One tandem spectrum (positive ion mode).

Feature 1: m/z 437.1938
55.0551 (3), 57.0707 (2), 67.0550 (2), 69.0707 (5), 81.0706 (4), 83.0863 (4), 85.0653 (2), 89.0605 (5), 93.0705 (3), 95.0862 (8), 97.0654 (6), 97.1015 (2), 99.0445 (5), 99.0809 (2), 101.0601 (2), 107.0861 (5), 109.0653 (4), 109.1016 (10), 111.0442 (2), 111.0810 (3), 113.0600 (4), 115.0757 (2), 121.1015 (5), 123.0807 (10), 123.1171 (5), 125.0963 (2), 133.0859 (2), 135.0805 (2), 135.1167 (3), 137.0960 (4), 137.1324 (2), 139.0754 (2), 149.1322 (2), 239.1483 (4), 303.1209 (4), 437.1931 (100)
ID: C21H34KO7+ fits the precursor and fragments; [M+K]+ of C21H34O7. Structure not assigned. RT 10.4 min.
Fragment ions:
55.0551: C4H7+
57.0707: C4H9+
67.0550: C5H7+
69.0707: C5H9+
81.0706: C6H9+
83.0863: C6H11+
85.0653: C5H9O+
89.0605: C4H9O2+
93.0705: C7H9+
95.0862: C7H11+
97.0654: C6H9O+
97.1015: C7H13+
99.0445: C5H7O2+
99.0809: C6H11O+
101.0601: C5H9O2+
107.0861: C8H11+
109.0653: C7H9O+
109.1016: C8H13+
111.0442: C6H7O2+
111.0810: C7H11O+
113.0600: C6H9O2+
115.0757: C6H11O2+
133.0859: C6H13O3+
135.0805: C9H11O+
137.1324: C10H17+
139.0754: C8H11O2+
149.1322: C11H17+
239.1483: C10H23O6+
303.1209: C12H24KO6+
437.1931: C21H34KO7+ precursor

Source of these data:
Method: laboratory 12
Run type: blank
Data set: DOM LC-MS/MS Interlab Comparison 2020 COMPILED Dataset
